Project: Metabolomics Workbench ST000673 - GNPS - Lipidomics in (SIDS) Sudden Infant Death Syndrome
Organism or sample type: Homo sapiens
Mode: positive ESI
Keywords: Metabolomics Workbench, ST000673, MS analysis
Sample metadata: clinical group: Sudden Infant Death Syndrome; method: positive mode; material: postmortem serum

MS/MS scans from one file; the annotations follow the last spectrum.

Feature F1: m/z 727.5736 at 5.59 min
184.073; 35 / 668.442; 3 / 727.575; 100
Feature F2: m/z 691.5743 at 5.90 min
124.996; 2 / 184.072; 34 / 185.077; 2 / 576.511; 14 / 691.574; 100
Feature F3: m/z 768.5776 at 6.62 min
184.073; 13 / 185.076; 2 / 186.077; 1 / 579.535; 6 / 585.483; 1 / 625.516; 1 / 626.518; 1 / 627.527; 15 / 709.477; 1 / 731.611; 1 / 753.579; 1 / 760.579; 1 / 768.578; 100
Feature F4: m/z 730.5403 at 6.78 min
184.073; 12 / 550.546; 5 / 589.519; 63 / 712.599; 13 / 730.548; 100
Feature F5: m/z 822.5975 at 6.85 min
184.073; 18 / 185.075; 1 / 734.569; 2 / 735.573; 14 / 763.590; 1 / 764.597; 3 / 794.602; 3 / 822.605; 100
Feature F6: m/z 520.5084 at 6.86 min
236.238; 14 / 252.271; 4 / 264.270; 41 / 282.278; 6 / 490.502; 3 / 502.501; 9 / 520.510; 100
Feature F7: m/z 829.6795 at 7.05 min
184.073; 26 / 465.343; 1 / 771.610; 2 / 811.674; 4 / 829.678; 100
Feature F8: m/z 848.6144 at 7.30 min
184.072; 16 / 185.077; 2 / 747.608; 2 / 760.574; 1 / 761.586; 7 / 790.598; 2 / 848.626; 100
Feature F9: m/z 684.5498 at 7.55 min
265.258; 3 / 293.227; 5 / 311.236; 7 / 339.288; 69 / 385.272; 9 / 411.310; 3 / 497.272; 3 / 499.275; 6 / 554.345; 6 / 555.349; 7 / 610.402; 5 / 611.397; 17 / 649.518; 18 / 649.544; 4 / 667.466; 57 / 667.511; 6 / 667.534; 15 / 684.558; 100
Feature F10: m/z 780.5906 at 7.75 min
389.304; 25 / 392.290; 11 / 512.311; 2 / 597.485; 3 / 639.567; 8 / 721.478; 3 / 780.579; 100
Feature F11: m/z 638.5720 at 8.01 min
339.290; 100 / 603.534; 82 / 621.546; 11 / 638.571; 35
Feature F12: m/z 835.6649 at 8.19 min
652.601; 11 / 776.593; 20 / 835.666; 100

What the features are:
F1 (727.5736): Level 3: SM 36:3;O2 | C41H79N2O6P | [M+H]+. Only the total of carbons and double bonds is known.
Fragment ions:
  m/z 184.073 C5H15NO4P+
  m/z 727.575 C41H80N2O6P+ precursor
F2 (691.5743): SM 33:0;O2, C38H79N2O6P, [M+H]+; sphingomyelin by its class-specific fragments. Only the total of carbons and double bonds is known.
Fragment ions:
  m/z 576.511 C33H71NO4P+
  m/z 691.574 C38H80N2O6P+ precursor
F3 (768.5776): The ion is best explained as C40H83NO10P+.
Fragment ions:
  m/z 184.073 C5H15NO4P+
  m/z 579.535 C37H71O4+
  m/z 625.516 C34H74O7P+
  m/z 768.578 C40H83NO10P+ precursor
F4 (730.5403): The ion is best explained as C40H77NO8P+.
Fragment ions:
  m/z 184.073 C5H15NO4P+
  m/z 589.519 C38H69O4+
  m/z 730.548 C40H77NO8P+ precursor
F5 (822.5975): The ion is C47H85NO8P+.
Fragment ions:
  m/z 184.073 C5H15NO4P+
  m/z 764.597 C45H83NO6P+ (loss of C2H2O2)
  m/z 822.605 C47H85NO8P+ precursor
F6 (520.5084): The ion is C34H66NO2+.
Fragment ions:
  m/z 236.238 C16H30N+
  m/z 264.270 C18H34N+
  m/z 282.278 C18H36NO+
  m/z 490.502 C33H64NO+ (loss of CH2O)
  m/z 502.501 C34H64NO+ (loss of H2O)
  m/z 520.510 C34H66NO2+ precursor
F7 (829.6795): Ion C47H94N2O7P+, likely [M+H]+ of C47H93N2O7P; structure open.
Fragment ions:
  m/z 184.073 C5H15NO4P+
  m/z 811.674 C47H92N2O6P+ (loss of H2O)
  m/z 829.678 C47H94N2O7P+ precursor
F8 (848.6144): Formula only (level 4): ion C49H87NO8P+; adduct uncertain.
Fragment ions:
  m/z 747.608 C46H84O5P+
  m/z 761.586 C46H82O6P+ (loss of C3H5NO2)
  m/z 848.626 C49H87NO8P+ precursor
F9 (684.5498): Ion C43H74NO5+, likely [M+NH4]+ of C43H70O5; structure open.
Fragment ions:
  m/z 293.227 C22H29+
  m/z 311.236 C22H31O+
  m/z 339.288 C21H39O3+
  m/z 385.272 C25H37O3+
  m/z 411.310 C24H43O5+
  m/z 649.518 C43H69O4+ (loss of H2O + NH3)
  m/z 667.534 C43H71O5+ (loss of NH3)
  m/z 684.558 C43H74NO5+ precursor
F10 (780.5906): The ion is C45H83NO7P+.
Fragment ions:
  m/z 389.304 C25H41O3+
  m/z 392.290 C24H40O4+•
  m/z 512.311 C27H47NO6P+
F11 (638.5720): Ion C39H76NO5+, likely [M+NH4]+ of C39H72O5; structure open.
Fragment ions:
  m/z 339.290 C21H39O3+
  m/z 603.534 C39H71O4+ (loss of H2O + NH3)
  m/z 621.546 C39H73O5+ (loss of NH3)
  m/z 638.571 C39H76NO5+ precursor
F12 (835.6649): [M+Na]+ of SM 42:2;O2, C47H93N2O6P.
Fragment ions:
  m/z 776.593 C44H84NNaO6P+ (loss of C3H9N)
  m/z 835.666 C47H93N2NaO6P+ precursor
